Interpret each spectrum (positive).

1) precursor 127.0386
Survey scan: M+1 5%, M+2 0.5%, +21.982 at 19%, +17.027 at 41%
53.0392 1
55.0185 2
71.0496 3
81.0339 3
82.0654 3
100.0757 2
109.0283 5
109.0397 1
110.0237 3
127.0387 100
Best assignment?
The ion is C6H7O3+. Confidence 1.00. RT = 8.4 min Energy setting: 30.
Annotated peaks: 53.0392 C4H5+ loss of C2H2O3; 55.0185 C3H3O+ loss of C3H4O2; 71.0496 C4H7O+ loss of C2O2; 81.0339 C5H5O+ loss of CH2O2; 109.0283 C6H5O2+ loss of H2O; 127.0387 C6H7O3+ (precursor)

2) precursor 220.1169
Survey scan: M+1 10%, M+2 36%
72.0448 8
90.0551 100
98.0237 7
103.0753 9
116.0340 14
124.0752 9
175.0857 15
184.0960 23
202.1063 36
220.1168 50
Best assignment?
Level 2: pantothenic acid | C9H17NO5 | [M+H]+ | CC(C)(CO)C(O)C(=O)NCCC(=O)O. RT = 8.3 min Energy setting: 30.
Annotated peaks: 72.0448 C3H6NO+; 90.0551 C3H8NO2+; 98.0237 C4H4NO2+; 103.0753 C5H11O2+ from *C(O)C(C)(C)CO; 116.0340 C4H6NO3+ from *C(=O)NCCC(=O)O; 124.0752 C7H10NO+ loss of C2H8O4; 184.0960 C9H14NO3+ loss of 2 H2O; 202.1063 C9H16NO4+ loss of H2O; 220.1168 C9H18NO5+ (precursor)

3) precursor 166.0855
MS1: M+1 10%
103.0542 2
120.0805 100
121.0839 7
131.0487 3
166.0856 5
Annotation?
Putatively Phenylalanine (C9H11NO2, [M+H]+): NC(Cc1ccccc1)C(=O)O. RT = 8.2 min Energy setting: 30.
Annotated peaks: 103.0542 C8H7+ loss of CH5NO2; 120.0805 C8H10N+ loss of CH2O2; 131.0487 C9H7O+ loss of H2O + NH3; 166.0856 C9H12NO2+ (precursor)

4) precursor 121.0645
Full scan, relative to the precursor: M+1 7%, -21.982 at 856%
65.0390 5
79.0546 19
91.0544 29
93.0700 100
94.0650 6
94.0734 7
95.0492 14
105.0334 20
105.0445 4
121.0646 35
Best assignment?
The ion is C8H9O+. Confidence 1.00. RT = 7.9 min Energy setting: 30.
Annotated peaks: 65.0390 C5H5+ loss of C3H4O; 79.0546 C6H7+ loss of C2H2O; 91.0544 C7H7+ loss of CH2O; 93.0700 C7H9+ loss of CO; 95.0492 C6H7O+ loss of C2H2; 105.0334 C7H5O+ loss of CH4; 121.0646 C8H9O+ (precursor)

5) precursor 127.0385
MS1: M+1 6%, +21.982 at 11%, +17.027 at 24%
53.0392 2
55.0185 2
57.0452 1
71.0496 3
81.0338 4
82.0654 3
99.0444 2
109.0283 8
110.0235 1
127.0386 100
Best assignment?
The ion is C6H7O3+. Confidence 1.00. RT = 7.9 min Energy setting: 30.
Annotated peaks: 53.0392 C4H5+ loss of C2H2O3; 55.0185 C3H3O+ loss of C3H4O2; 71.0496 C4H7O+ loss of C2O2; 81.0338 C5H5O+ loss of CH2O2; 99.0444 C5H7O2+ loss of CO; 109.0283 C6H5O2+ loss of H2O; 127.0386 C6H7O3+ (precursor)

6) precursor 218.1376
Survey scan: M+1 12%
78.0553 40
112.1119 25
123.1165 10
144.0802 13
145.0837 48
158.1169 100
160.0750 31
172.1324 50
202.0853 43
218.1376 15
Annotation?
The ion is C10H20NO4+. Likely class: Carboxylic acids and derivatives. Confidence 0.99. RT = 8.4 min Energy setting: 30.
Annotated peaks: 78.0553 C2H8NO2+; 112.1119 C7H14N+; 123.1165 C9H15+ loss of CH5NO4; 158.1169 C8H16NO2+ loss of C2H4O2; 172.1324 C9H18NO2+ loss of CH2O2; 218.1376 C10H20NO4+ (precursor)

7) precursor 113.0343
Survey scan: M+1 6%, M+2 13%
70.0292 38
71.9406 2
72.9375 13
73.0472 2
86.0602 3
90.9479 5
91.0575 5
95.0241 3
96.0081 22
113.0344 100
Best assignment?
[M+H]+ of Uracil (C4H4N2O2); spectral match. O=c1cc[nH]c(=O)[nH]1. RT = 8.1 min Energy setting: 30.
Annotated peaks: 70.0292 C3H4NO+ loss of HNCO; 95.0241 C4H3N2O+ loss of H2O; 96.0081 C4H2NO2+ loss of NH3; 113.0344 C4H5N2O2+ (precursor)

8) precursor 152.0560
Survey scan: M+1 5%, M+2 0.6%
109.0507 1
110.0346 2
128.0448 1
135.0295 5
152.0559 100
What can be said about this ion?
The ion is C5H6N5O+. Likely class: Imidazopyrimidines. Possibly formed in the source. Confidence 1.00. RT = 8.0 min Energy setting: 30.
Annotated peaks: 109.0507 C4H5N4+ loss of HNCO; 110.0346 C4H4N3O+ loss of CH2N2; 135.0295 C5H3N4O+ loss of NH3; 152.0559 C5H6N5O+ (precursor)

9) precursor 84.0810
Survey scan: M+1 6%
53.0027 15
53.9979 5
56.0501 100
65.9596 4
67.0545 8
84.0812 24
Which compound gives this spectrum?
The ion is C5H10N+. Confidence 0.91. RT = 8.1 min Energy setting: 30.
Structure candidates for C5H9N [M+H]+, most likely first: Pentanenitrile, CCCCC#N (0.31); 2-methyl-3-methylideneazetidine, C=C1CNC1C (0.04); something else (0.65)
Annotated peaks: 56.0501 C3H6N+ loss of C2H4; 67.0545 C5H7+ loss of NH3; 84.0812 C5H10N+ (precursor)

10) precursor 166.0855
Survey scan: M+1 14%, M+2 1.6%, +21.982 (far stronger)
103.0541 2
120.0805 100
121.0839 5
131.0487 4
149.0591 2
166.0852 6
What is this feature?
Level 2: Phenylalanine | C9H11NO2 | [M+H]+ | NC(Cc1ccccc1)C(=O)O. RT = 8.3 min Energy setting: 30.
Annotated peaks: 103.0541 C8H7+ loss of CH5NO2; 120.0805 C8H10N+ loss of CH2O2; 131.0487 C9H7O+ loss of H2O + NH3; 149.0591 C9H9O2+ loss of NH3; 166.0852 C9H12NO2+ (precursor)

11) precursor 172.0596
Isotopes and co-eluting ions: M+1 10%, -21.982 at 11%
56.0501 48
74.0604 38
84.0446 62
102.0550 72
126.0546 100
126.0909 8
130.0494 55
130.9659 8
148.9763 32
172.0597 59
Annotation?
The ion is C7H10NO4+. Confidence 0.98. RT = 8.1 min Energy setting: 30.
Structure candidates, most likely first: CC(=O)C(=O)NC(C(=O)O)C(C)O as [M+H-H2O]+ (in silico) (0.09); 2-oxo-N-[(3S)-2-oxooxolan-3-yl]propanamide, CC(=O)C(=O)NC1CCOC1=O as [M+H]+ (0.07); 3-hydroxy-2-(prop-2-ynoylamino)butanoic acid, C#CC(=O)NC(C(=O)O)C(C)O as [M+H]+ (0.03); something else (0.81)
Annotated peaks: 56.0501 C3H6N+; 74.0604 C3H8NO+ loss of C4H2O3; 84.0446 C4H6NO+ loss of C3H4O3; 102.0550 C4H8NO2+ loss of C3H2O2; 126.0546 C6H8NO2+ loss of CH2O2; 130.0494 C5H8NO3+ loss of C2H2O; 172.0597 C7H10NO4+ (precursor)

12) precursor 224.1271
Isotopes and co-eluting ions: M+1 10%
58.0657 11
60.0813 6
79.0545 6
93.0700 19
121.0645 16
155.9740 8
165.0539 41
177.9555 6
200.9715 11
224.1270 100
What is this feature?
The ion is C12H18NO3+. Confidence 1.00. RT = 8.4 min Energy setting: 30.
Annotated peaks: 58.0657 C3H8N+; 60.0813 C3H10N+; 79.0545 C6H7+; 93.0700 C7H9+; 121.0645 C8H9O+; 165.0539 C9H9O3+ loss of C3H9N; 224.1270 C12H18NO3+ (precursor)

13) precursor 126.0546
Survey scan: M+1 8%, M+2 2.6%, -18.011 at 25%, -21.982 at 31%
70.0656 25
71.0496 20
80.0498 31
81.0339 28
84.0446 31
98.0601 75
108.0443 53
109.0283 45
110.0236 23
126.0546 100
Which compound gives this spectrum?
The ion is C6H8NO2+. Confidence 0.99. RT = 8.3 min Energy setting: 30.
Annotated peaks: 70.0656 C4H8N+ loss of C2O2; 71.0496 C4H7O+ loss of C2HNO; 80.0498 C5H6N+ loss of CH2O2; 81.0339 C5H5O+ loss of CH3NO; 84.0446 C4H6NO+ loss of C2H2O; 98.0601 C5H8NO+ loss of CO; 108.0443 C6H6NO+ loss of H2O; 109.0283 C6H5O2+ loss of NH3; 110.0236 C5H4NO2+ loss of CH4; 126.0546 C6H8NO2+ (precursor)

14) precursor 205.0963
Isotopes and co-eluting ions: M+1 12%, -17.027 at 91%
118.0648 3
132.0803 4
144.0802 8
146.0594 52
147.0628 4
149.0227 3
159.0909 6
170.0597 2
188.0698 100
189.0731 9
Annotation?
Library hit: Tryptophan; C11H12N2O2; [M+H]+; c1cccc2[nH]cc(CC(N)C(=O)O)c12. Ambiguous: O=C(O)CNCc1c[nH]c2ccccc12 fits too. Compound class: Indoles and derivatives. RT = 8.3 min Energy setting: 30.
Annotated peaks: 118.0648 C8H8N+ loss of C3H5NO2; 132.0803 C9H10N+ loss of C2H3NO2; 144.0802 C10H10N+ loss of CH3NO2; 146.0594 C9H8NO+ loss of C2H5NO; 159.0909 C10H11N2+ loss of CH2O2; 170.0597 C11H8NO+ loss of H2O + NH3; 188.0698 C11H10NO2+ loss of NH3

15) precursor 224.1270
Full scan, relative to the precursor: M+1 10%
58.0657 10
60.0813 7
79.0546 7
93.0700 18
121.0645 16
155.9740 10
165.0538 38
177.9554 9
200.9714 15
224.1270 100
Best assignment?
The ion is C12H18NO3+. Confidence 1.00. RT = 7.9 min Energy setting: 30.
Annotated peaks: 58.0657 C3H8N+; 60.0813 C3H10N+; 79.0546 C6H7+; 93.0700 C7H9+; 121.0645 C8H9O+; 165.0538 C9H9O3+ loss of C3H9N; 224.1270 C12H18NO3+ (precursor)

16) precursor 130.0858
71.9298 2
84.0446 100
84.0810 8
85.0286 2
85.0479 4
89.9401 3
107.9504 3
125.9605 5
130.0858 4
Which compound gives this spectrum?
The ion is C6H12NO2+. Confidence 1.00. RT = 7.9 min Energy setting: 30.
Annotated peaks: 84.0446 C4H6NO+ loss of C2H6O; 84.0810 C5H10N+ loss of CH2O2; 130.0858 C6H12NO2+ (precursor)

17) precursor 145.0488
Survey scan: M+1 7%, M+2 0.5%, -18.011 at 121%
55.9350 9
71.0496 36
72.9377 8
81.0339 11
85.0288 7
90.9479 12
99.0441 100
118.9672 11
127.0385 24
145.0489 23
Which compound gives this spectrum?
The ion is C6H9O4+. Confidence 1.00. RT = 7.9 min Energy setting: 30.
Annotated peaks: 71.0496 C4H7O+ loss of C2H2O3; 81.0339 C5H5O+ loss of CH2O2 + H2O; 85.0288 C4H5O2+ loss of C2H4O2; 99.0441 C5H7O2+ loss of CH2O2; 127.0385 C6H7O3+ loss of H2O; 145.0489 C6H9O4+ (precursor)

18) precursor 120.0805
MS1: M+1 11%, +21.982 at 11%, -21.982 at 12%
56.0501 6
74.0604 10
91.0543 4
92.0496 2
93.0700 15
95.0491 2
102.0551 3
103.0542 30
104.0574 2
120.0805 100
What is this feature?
The ion is C8H10N+. Possibly formed in the source. Confidence 1.00. RT = 8.3 min Energy setting: 30.
Annotated peaks: 56.0501 C3H6N+ loss of C5H4; 91.0543 C7H7+ loss of CH3N; 92.0496 C6H6N+ loss of C2H4; 93.0700 C7H9+ loss of HCN; 103.0542 C8H7+ loss of NH3; 120.0805 C8H10N+ (precursor)

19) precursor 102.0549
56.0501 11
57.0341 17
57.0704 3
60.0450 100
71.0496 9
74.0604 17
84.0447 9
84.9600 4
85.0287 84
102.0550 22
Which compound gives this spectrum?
The ion is C4H8NO2+. Confidence 0.99. RT = 7.9 min Energy setting: 30.
Annotated peaks: 56.0501 C3H6N+ loss of CH2O2; 57.0341 C3H5O+ loss of CH3NO; 60.0450 C2H6NO+ loss of C2H2O; 74.0604 C3H8NO+ loss of CO; 84.0447 C4H6NO+ loss of H2O; 85.0287 C4H5O2+ loss of NH3; 102.0550 C4H8NO2+ (precursor)

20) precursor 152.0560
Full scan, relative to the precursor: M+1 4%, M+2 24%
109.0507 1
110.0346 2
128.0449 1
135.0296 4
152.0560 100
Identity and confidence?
The ion is C5H6N5O+. Likely class: Imidazopyrimidines. Confidence 1.00. RT = 8.1 min Energy setting: 30.
Annotated peaks: 109.0507 C4H5N4+ loss of HNCO; 110.0346 C4H4N3O+ loss of CH2N2; 135.0296 C5H3N4O+ loss of NH3; 152.0560 C5H6N5O+ (precursor)

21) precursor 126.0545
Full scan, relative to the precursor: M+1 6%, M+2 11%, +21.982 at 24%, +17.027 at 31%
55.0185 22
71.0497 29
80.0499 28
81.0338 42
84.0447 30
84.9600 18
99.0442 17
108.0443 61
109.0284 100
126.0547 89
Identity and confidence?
The ion is C6H8NO2+. Confidence 0.99. RT = 7.9 min Energy setting: 30.
Annotated peaks: 55.0185 C3H3O+ loss of C3H5NO; 71.0497 C4H7O+ loss of C2HNO; 80.0499 C5H6N+ loss of CH2O2; 81.0338 C5H5O+ loss of CH3NO; 84.0447 C4H6NO+ loss of C2H2O; 99.0442 C5H7O2+ loss of HCN; 108.0443 C6H6NO+ loss of H2O; 109.0284 C6H5O2+ loss of NH3; 126.0547 C6H8NO2+ (precursor)

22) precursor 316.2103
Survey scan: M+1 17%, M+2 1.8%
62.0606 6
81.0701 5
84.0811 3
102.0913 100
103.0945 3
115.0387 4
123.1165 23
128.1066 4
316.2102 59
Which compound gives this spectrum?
C16H30NO5+; most likely C16H29NO5 as [M+H]+. No structure assigned. Likely class: Fatty Acyls. Confidence 0.91. RT = 8.3 min Energy setting: 30.
Structure candidates for C16H29NO5 [M+H]+, most likely first: COC(=O)CCC(=O)OCCN1C(C)(C)CC(O)CC1(C)C (0.11); CC1(C)CC(OC(=O)CCCC(=O)O)CC(C)(C)N1CCO (in silico) (0.03); COC(=O)CCC(=O)OC1CC(C)(C)N(CCO)C(C)(C)C1 (in silico) (0.03); something else (0.83)
Annotated peaks: 62.0606 C2H8NO+; 81.0701 C6H9+; 102.0913 C5H12NO+; 123.1165 C9H15+; 316.2102 C16H30NO5+ (precursor)

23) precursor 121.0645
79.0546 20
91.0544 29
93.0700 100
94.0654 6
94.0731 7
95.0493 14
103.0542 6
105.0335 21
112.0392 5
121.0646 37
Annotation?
The ion is C8H9O+. Likely class: Benzene and substituted derivatives. Confidence 1.00. RT = 8.0 min Energy setting: 30.
Annotated peaks: 79.0546 C6H7+ loss of C2H2O; 91.0544 C7H7+ loss of CH2O; 93.0700 C7H9+ loss of CO; 95.0493 C6H7O+ loss of C2H2; 103.0542 C8H7+ loss of H2O; 105.0335 C7H5O+ loss of CH4; 121.0646 C8H9O+ (precursor)

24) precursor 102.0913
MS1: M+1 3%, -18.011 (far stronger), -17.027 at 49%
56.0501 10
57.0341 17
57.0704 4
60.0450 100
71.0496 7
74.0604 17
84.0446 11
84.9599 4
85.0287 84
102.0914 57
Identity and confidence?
The ion is C5H12NO+. Confidence 0.90. RT = 7.9 min Energy setting: 30.
Annotated peaks: 56.0501 C3H6N+ loss of C2H6O; 57.0341 C3H5O+ loss of C2H7N; 57.0704 C4H9+ loss of CH3NO; 60.0450 C2H6NO+ loss of C3H6; 71.0496 C4H7O+ loss of CH5N; 74.0604 C3H8NO+ loss of C2H4; 102.0914 C5H12NO+ (precursor)

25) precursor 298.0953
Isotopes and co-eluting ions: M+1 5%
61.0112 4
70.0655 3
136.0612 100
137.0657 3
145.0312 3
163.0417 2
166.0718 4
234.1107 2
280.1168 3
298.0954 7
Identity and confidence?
Putatively 5'-methylthioadenosine (C11H15N5O3S, [M+H]+): CSCC1OC(n2cnc3c(N)ncnc32)C(O)C1O. (5-deoxyribonucleosides). RT = 8.3 min Energy setting: 30.
Annotated peaks: 61.0112 C2H5S+; 136.0612 C5H6N5+ protonated adenine; 145.0312 C6H9O2S+; 163.0417 C6H11O3S+ from *C1OC(CSC)C(O)C1O; 298.0954 C11H16N5O3S+ (precursor)

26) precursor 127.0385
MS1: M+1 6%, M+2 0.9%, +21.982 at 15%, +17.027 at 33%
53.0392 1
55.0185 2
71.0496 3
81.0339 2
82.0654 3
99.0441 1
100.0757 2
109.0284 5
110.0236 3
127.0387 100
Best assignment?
The ion is C6H7O3+. Confidence 1.00. RT = 8.3 min Energy setting: 30.
Annotated peaks: 53.0392 C4H5+ loss of C2H2O3; 55.0185 C3H3O+ loss of C3H4O2; 71.0496 C4H7O+ loss of C2O2; 81.0339 C5H5O+ loss of CH2O2; 99.0441 C5H7O2+ loss of CO; 109.0284 C6H5O2+ loss of H2O; 127.0387 C6H7O3+ (precursor)

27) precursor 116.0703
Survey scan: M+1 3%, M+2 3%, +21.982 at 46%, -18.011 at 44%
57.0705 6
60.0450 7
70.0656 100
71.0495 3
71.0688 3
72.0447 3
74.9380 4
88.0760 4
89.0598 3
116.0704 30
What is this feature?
The ion is C5H10NO2+. Possibly formed in the source. Confidence 1.00. RT = 8.0 min Energy setting: 30.
Annotated peaks: 57.0705 C4H9+ loss of CHNO2; 60.0450 C2H6NO+ loss of C3H4O; 70.0656 C4H8N+ loss of CH2O2; 88.0760 C4H10NO+ loss of CO; 116.0704 C5H10NO2+ (precursor)

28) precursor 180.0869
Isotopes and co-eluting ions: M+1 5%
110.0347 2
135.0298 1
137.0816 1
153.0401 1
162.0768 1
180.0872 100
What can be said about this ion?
C7H10N5O+; most likely C7H9N5O as [M+H]+. No structure assigned. Likely class: Imidazopyrimidines. Confidence 0.99. RT = 8.1 min Energy setting: 30.
Structure candidates for C7H9N5O [M+H]+, most likely first: CN(C)c1nc2nc[nH]c2c(=O)[nH]1 (0.21); N2-Ethyl-guanine, CCNc1nc2nc[nH]c2c(=O)[nH]1 (0.06); something else (0.73)
Annotated peaks: 110.0347 C4H4N3O+ loss of C3H6N2; 135.0298 C5H3N4O+ loss of C2H7N; 137.0816 C6H9N4+ loss of HNCO; 162.0768 C7H8N5+ loss of H2O; 180.0872 C7H10N5O+ (precursor)

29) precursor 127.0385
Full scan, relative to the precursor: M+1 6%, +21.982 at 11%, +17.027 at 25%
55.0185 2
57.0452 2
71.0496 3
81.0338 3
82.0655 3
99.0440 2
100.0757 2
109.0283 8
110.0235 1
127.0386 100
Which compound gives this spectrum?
The ion is C6H7O3+. Confidence 1.00. RT = 7.9 min Energy setting: 30.
Annotated peaks: 55.0185 C3H3O+ loss of C3H4O2; 71.0496 C4H7O+ loss of C2O2; 81.0338 C5H5O+ loss of CH2O2; 99.0440 C5H7O2+ loss of CO; 109.0283 C6H5O2+ loss of H2O; 127.0386 C6H7O3+ (precursor)

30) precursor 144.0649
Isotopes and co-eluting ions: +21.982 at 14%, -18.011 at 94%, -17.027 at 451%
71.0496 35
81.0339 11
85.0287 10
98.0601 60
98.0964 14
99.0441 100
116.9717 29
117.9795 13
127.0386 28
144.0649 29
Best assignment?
The ion is C6H10NO3+. Confidence 1.00. RT = 7.9 min Energy setting: 30.
Annotated peaks: 71.0496 C4H7O+ loss of C2H3NO2; 81.0339 C5H5O+ loss of CH5NO2; 85.0287 C4H5O2+ loss of C2H5NO; 98.0601 C5H8NO+ loss of CH2O2; 99.0441 C5H7O2+ loss of CH3NO; 127.0386 C6H7O3+ loss of NH3; 144.0649 C6H10NO3+ (precursor)

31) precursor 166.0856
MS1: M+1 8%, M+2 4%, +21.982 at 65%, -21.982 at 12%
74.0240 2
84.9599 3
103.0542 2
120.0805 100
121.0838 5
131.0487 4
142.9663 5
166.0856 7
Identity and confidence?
The ion is C9H12NO2+. Likely class: Carboxylic acids and derivatives. Confidence 1.00. RT = 8.4 min Energy setting: 30.
Annotated peaks: 120.0805 C8H10N+ loss of CH2O2; 166.0856 C9H12NO2+ (precursor)

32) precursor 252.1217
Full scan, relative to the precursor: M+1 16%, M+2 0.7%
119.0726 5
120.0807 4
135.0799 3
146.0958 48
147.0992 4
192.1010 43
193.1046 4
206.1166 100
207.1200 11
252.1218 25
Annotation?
C13H18NO4+; most likely C13H17NO4 as [M+H]+. No structure assigned. Likely class: Carboxylic acids and derivatives. Confidence 0.99. RT = 8.4 min Energy setting: 30.
Structure candidates for C13H17NO4 [M+H]+, most likely first: COC(=O)C(C)NC(Cc1ccccc1)C(=O)O (in silico) (0.10); 1-methyl hydrogen 3-phenyl-2(s),2'(s)-iminodipropionate, COC(=O)C(Cc1ccccc1)NC(C)C(=O)O (0.08); CC(CC(=O)O)NC(Cc1ccccc1)C(=O)O (in silico) (0.04); something else (0.78)
Annotated peaks: 146.0958 C10H12N+; 192.1010 C11H14NO2+ loss of C2H4O2; 206.1166 C12H16NO2+ loss of CH2O2; 252.1218 C13H18NO4+ (precursor)

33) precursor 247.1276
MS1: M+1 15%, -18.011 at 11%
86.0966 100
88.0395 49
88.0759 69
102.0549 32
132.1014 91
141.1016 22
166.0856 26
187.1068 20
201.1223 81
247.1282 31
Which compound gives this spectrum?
C10H19N2O5+; most likely C10H18N2O5 as [M+H]+. No structure assigned. Likely class: Carboxylic acids and derivatives. Confidence 0.95. RT = 8.2 min Energy setting: 30.
Structure candidates for C10H18N2O5 [M+H]+, most likely first: Asp-Ile, CCC(C)C(NC(=O)C(N)CC(=O)O)C(=O)O (0.24); aspartylleucine, CC(C)CC(NC(=O)C(N)CC(=O)O)C(=O)O (0.12); something else (0.64)
Annotated peaks: 86.0966 C5H12N+; 88.0395 C3H6NO2+; 88.0759 C4H10NO+; 102.0549 C4H8NO2+; 132.1014 C6H14NO2+; 141.1016 C7H13N2O+; 166.0856 C9H12NO2+ loss of CH7NO3; 187.1068 C8H15N2O3+ loss of C2H4O2; 201.1223 C9H17N2O3+ loss of CH2O2; 247.1282 C10H19N2O5+ (precursor)

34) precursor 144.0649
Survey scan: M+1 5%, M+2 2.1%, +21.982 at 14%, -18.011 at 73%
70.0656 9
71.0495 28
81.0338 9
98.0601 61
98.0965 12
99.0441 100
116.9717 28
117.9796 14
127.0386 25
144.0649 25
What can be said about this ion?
The ion is C6H10NO3+. Confidence 1.00. RT = 8.0 min Energy setting: 30.
Annotated peaks: 70.0656 C4H8N+ loss of C2H2O3; 71.0495 C4H7O+ loss of C2H3NO2; 81.0338 C5H5O+ loss of CH5NO2; 98.0601 C5H8NO+ loss of CH2O2; 99.0441 C5H7O2+ loss of CH3NO; 127.0386 C6H7O3+ loss of NH3; 144.0649 C6H10NO3+ (precursor)

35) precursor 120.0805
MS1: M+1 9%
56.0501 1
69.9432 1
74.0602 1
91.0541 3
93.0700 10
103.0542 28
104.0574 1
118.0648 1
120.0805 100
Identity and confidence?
The ion is C8H10N+. Possibly formed in the source. Confidence 1.00. RT = 8.2 min Energy setting: 30.
Annotated peaks: 91.0541 C7H7+ loss of CH3N; 93.0700 C7H9+ loss of HCN; 103.0542 C8H7+ loss of NH3; 120.0805 C8H10N+ (precursor)

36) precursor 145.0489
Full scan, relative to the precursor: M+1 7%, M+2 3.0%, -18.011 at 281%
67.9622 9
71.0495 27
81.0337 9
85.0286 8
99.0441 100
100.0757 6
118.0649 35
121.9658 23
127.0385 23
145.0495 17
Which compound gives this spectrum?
The ion is C6H9O4+. Confidence 1.00. RT = 8.3 min Energy setting: 30.
Annotated peaks: 71.0495 C4H7O+ loss of C2H2O3; 81.0337 C5H5O+ loss of CH2O2 + H2O; 85.0286 C4H5O2+ loss of C2H4O2; 99.0441 C5H7O2+ loss of CH2O2; 127.0385 C6H7O3+ loss of H2O; 145.0495 C6H9O4+ (precursor)

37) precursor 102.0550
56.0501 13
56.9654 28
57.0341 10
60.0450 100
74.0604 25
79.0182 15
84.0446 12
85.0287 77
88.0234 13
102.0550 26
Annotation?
The ion is C4H8NO2+. Confidence 0.99. RT = 8.4 min Energy setting: 30.
Annotated peaks: 56.0501 C3H6N+ loss of CH2O2; 57.0341 C3H5O+ loss of CH3NO; 60.0450 C2H6NO+ loss of C2H2O; 74.0604 C3H8NO+ loss of CO; 84.0446 C4H6NO+ loss of H2O; 85.0287 C4H5O2+ loss of NH3; 102.0550 C4H8NO2+ (precursor)

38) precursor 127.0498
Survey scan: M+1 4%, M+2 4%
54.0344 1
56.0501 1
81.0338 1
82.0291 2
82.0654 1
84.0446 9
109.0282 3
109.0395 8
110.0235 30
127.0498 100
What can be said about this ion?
Level 2: Thymine | C5H6N2O2 | [M+H]+ | Cc1cnc(O)nc1O. RT = 8.0 min Energy setting: 30.
Annotated peaks: 54.0344 C3H4N+ loss of C2H3NO2; 56.0501 C3H6N+ loss of C2HNO2; 82.0291 C4H4NO+ loss of CH3NO; 84.0446 C4H6NO+ loss of HNCO; 109.0395 C5H5N2O+ loss of H2O; 110.0235 C5H4NO2+ loss of NH3; 127.0498 C5H7N2O2+ (precursor)

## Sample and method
Source: Homo sapiens
Strain: RKO
Genotype: SIRT3 knockdown (shSIRT3)
Material: colorectal cancer cells
Time: 72 h pyruvate deprivation
Treatment: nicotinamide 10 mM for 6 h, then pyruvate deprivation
Method: positive mode, HSS T3 reversed phase
Study: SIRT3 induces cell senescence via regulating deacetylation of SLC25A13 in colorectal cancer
